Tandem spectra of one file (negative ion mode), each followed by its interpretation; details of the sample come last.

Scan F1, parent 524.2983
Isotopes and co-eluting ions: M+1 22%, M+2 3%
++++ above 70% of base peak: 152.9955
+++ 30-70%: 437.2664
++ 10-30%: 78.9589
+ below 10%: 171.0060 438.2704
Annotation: [M-H]- of LPS 18:0, C24H48NO9P; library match, given at the level the spectrum supports. Branching and the place of the chain on the backbone are not determined. Class: lysophosphatidylserine. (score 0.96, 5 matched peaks). Eluted at 333 s. Collision energy 30.
Peak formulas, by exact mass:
78.9589: O3P-
152.9955: C3H6O5P-
171.0060: C3H8O6P-
437.2664: C21H42O7P- (loss of C3H5NO2)

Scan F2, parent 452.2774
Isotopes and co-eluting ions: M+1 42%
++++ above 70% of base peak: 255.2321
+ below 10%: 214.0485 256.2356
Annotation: Fragments are those of a lysophosphatidylethanolamine. Mass fits LPE 16:0, C21H44NO7P, as [M-H]-. Eluted at 333 s. Collision energy 30.
Peak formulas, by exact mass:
255.2321: C16H31O2-

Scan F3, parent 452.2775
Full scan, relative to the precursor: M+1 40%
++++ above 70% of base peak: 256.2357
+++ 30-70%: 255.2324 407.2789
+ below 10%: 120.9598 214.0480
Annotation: Level 3: LPE 16:0 | C21H44NO7P | [M-H]-. The spectrum gives chain length, not branching or attachment site. Eluted at 333 s. Collision energy 30.
Peak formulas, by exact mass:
255.2324: C16H31O2-

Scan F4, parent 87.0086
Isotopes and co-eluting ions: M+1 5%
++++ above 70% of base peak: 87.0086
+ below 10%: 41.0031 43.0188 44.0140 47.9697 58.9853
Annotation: Ion formula C3H3O3-; adduct and structure open. Eluted at 335 s. Collision energy 30.
Peak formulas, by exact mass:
41.0031: C2HO- (loss of CH2O2)
43.0188: C2H3O- (loss of CO2)
87.0086: precursor

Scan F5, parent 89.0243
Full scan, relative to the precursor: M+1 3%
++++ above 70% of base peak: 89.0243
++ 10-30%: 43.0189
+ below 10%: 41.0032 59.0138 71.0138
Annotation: Ion formula C3H5O3-; adduct and structure open. Eluted at 335 s. Collision energy 30.
Peak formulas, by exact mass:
41.0032: C2HO- (loss of CH4O2)
43.0189: C2H3O- (loss of CH2O2)
59.0138: C2H3O2- (loss of CH2O)
71.0138: C3H3O2- (loss of H2O)
89.0243: precursor

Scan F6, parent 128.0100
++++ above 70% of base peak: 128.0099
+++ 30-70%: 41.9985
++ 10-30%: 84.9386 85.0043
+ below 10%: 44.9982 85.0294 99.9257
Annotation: Ion formula C3H2N3O3-; adduct and structure open. Eluted at 336 s. Collision energy 30.
Peak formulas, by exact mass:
41.9985: CNO- (loss of C2H2N2O2)
85.0043: C2HN2O2- (loss of HNCO)
128.0099: precursor

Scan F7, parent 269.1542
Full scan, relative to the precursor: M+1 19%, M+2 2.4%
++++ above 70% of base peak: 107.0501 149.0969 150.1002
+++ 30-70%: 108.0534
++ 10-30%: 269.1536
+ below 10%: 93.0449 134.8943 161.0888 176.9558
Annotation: C18H21O2-; most likely C18H22O2 as [M-H]-. No structure assigned. Class: Benzene and substituted derivatives. Eluted at 337 s. Collision energy 30.
Peak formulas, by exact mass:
107.0501: C7H7O-
149.0969: C10H13O-
269.1536: precursor
Candidates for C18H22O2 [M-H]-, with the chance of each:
2-[(5-tert-butyl-2-hydroxyphenyl)methyl]-4-methylphenol, Cc1ccc(O)c(Cc2cc(C(C)(C)C)ccc2O)c1 0.10
2-tert-butyl-6-[(2-hydroxy-5-methylphenyl)methyl]phenol, Cc1ccc(O)c(Cc2cccc(C(C)(C)C)c2O)c1 0.04
CCCc1cc(C)c(O)c(Cc2cc(C)ccc2O)c1 0.03
Cc1ccc(O)c(Cc2cc(C)cc(C(C)C)c2O)c1 (in silico) 0.03
none of these 0.80

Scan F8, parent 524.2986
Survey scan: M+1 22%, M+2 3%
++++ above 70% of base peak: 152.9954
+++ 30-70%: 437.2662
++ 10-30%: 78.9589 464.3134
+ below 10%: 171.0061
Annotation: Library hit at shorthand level: LPS 18:0 | C24H48NO9P | [M-H]-. Compound class: lysophosphatidylserine. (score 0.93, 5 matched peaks). Eluted at 337 s. Collision energy 30.
Peak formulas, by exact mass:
78.9589: O3P-
152.9954: C3H6O5P-
171.0061: C3H8O6P-
437.2662: C21H42O7P- (loss of C3H5NO2)

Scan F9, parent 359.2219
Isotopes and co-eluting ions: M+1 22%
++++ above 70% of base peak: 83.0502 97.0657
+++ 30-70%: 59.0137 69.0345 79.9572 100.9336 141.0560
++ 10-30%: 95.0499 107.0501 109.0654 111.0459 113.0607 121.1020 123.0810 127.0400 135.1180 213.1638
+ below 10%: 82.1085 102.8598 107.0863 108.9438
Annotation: C22H31O4-; most likely C22H32O4 as [M-H]-. No structure assigned. Eluted at 337 s. Collision energy 30.
Peak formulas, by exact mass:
59.0137: C2H3O2-
69.0345: C4H5O-
83.0502: C5H7O-
95.0499: C6H7O-
97.0657: C6H9O-
107.0501: C7H7O-
107.0863: C8H11-
109.0654: C7H9O-
111.0459: C6H7O2-
113.0607: C6H9O2-
121.1020: C9H13-
123.0810: C8H11O-
127.0400: C6H7O3-
135.1180: C10H15-
141.0560: C7H9O3-
213.1638: C16H21-

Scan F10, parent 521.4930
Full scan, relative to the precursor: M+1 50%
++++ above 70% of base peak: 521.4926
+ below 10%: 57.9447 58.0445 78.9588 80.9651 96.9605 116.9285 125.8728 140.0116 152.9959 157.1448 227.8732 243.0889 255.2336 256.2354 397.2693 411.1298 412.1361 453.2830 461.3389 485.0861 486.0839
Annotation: No annotation. Eluted at 338 s. Collision energy 30.

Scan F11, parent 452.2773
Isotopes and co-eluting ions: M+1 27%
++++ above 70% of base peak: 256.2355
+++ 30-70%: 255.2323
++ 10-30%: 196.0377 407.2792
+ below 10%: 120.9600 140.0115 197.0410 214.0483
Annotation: [M-H]- of LPE 16:0, C21H44NO7P (rule-based lipid annotation). Eluted at 338 s. Collision energy 30.
Peak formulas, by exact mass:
196.0377: C5H11NO5P-
255.2323: C16H31O2-

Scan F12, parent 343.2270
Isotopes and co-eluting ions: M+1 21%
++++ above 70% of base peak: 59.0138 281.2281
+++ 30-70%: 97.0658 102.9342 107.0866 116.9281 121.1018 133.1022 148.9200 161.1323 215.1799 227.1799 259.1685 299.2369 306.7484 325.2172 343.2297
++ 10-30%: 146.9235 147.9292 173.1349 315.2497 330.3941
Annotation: Ion formula C22H31O3-; adduct and structure open. Eluted at 338 s. Collision energy 30.
Peak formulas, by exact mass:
59.0138: C2H3O2-
97.0658: C6H9O-
107.0866: C8H11-
121.1018: C9H13-
133.1022: C10H13-
161.1323: C12H17-
215.1799: C16H23-
227.1799: C17H23-
299.2369: C21H31O- (loss of CO2)
325.2172: C22H29O2- (loss of H2O)
343.2297: precursor

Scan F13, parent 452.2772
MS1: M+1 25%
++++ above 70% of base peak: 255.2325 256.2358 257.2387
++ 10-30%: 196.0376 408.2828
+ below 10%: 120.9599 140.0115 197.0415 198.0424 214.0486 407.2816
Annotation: lysophosphatidylethanolamine; LPE 16:0; C21H44NO7P; [M-H]-. Eluted at 338 s. Collision energy 30.
Peak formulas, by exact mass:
196.0376: C5H11NO5P-
255.2325: C16H31O2-

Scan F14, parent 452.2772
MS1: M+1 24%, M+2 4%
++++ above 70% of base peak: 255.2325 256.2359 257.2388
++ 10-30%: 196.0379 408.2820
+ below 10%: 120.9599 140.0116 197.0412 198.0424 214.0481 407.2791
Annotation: lysophosphatidylethanolamine; LPE 16:0; C21H44NO7P; [M-H]-. Eluted at 339 s. Collision energy 30.
Peak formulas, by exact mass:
196.0379: C5H11NO5P-
255.2325: C16H31O2-

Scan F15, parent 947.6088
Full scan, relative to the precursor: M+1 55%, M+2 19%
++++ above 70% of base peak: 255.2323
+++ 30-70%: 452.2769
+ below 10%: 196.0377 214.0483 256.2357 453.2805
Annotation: Unknown. Eluted at 340 s. Collision energy 30.

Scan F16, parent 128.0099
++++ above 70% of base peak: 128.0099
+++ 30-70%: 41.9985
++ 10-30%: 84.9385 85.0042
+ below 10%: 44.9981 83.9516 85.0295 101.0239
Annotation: Ion formula C3H2N3O3-; adduct and structure open. Eluted at 340 s. Collision energy 30.
Peak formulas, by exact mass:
41.9985: CNO- (loss of C2H2N2O2)
44.9981: CHO2- (loss of C2HN3O)
85.0042: C2HN2O2- (loss of HNCO)
128.0099: precursor

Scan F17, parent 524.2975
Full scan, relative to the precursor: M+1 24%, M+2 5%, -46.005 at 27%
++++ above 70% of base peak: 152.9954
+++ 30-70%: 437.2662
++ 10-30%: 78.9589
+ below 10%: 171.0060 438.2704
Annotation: [M-H]- of LPS 18:0, C24H48NO9P; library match, given at the level the spectrum supports. Class: lysophosphatidylserine. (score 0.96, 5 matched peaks). Eluted at 341 s. Collision energy 30.
Peak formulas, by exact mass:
78.9589: O3P-
152.9954: C3H6O5P-
171.0060: C3H8O6P-
437.2662: C21H42O7P- (loss of C3H5NO2)

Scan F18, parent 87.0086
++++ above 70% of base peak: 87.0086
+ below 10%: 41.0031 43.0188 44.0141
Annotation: Ion formula C3H3O3-; adduct and structure open. Eluted at 341 s. Collision energy 30.
Peak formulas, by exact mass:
41.0031: C2HO- (loss of CH2O2)
43.0188: C2H3O- (loss of CO2)
87.0086: precursor

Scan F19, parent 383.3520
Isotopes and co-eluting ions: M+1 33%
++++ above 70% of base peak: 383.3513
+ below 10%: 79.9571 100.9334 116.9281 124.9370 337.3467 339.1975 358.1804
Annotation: Ion formula C24H47O3-; adduct and structure open. Class: Fatty Acyls. Eluted at 342 s. Collision energy 30.
Peak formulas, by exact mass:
337.3467: C23H45O- (loss of CH2O2)
383.3513: precursor

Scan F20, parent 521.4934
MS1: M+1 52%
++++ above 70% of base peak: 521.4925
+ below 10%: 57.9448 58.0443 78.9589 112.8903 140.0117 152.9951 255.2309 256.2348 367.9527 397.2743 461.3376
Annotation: Unassigned. Eluted at 342 s. Collision energy 30.

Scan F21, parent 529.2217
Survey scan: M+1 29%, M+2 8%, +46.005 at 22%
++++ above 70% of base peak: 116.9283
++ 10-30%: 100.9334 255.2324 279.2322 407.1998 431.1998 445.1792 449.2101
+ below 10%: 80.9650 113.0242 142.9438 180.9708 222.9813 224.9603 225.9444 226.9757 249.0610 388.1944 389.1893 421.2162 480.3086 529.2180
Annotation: Unassigned. Eluted at 343 s. Collision energy 30.

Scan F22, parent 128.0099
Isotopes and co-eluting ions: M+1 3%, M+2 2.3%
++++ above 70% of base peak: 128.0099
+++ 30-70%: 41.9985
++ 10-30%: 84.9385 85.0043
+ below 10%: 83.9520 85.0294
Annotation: Ion formula C3H2N3O3-; adduct and structure open. Eluted at 344 s. Collision energy 30.
Peak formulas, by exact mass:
41.9985: CNO- (loss of C2H2N2O2)
85.0043: C2HN2O2- (loss of HNCO)
128.0099: precursor

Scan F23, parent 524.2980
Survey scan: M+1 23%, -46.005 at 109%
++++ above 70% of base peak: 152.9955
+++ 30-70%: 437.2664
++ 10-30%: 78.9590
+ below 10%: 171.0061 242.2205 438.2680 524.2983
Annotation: C24H48NO9P, seen as [M-H]-: LPS 18:0. Belongs to lysophosphatidylserine. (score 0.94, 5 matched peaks). Eluted at 345 s. Collision energy 30.
Peak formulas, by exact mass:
78.9590: O3P-
152.9955: C3H6O5P-
171.0061: C3H8O6P-
437.2664: C21H42O7P- (loss of C3H5NO2)
524.2983: precursor

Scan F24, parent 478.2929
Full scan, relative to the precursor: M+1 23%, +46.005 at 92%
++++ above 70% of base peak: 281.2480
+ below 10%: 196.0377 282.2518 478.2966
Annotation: LPE 18:1, C23H46NO7P, [M-H]-; lysophosphatidylethanolamine by its class-specific fragments. Eluted at 345 s. Collision energy 30.
Peak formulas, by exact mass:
196.0377: C5H11NO5P-
281.2480: C18H33O2-
478.2966: precursor

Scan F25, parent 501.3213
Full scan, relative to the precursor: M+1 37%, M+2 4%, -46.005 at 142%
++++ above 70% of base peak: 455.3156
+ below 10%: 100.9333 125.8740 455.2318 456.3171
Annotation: Ion formula C30H45O6-; adduct and structure open. Eluted at 346 s. Collision energy 30.
Peak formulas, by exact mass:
455.3156: C29H43O4- (loss of CH2O2)

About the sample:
Source: Mus musculus
Acquired on: Thermo Orbitrap Exploris 120
Sample metadata: treatment: sodium fluoride (gavage); dose: 12 mg/kg; material: ileal contents; strain: C57BL/6J; extract: 80% methanol-water; time: 8 weeks
Data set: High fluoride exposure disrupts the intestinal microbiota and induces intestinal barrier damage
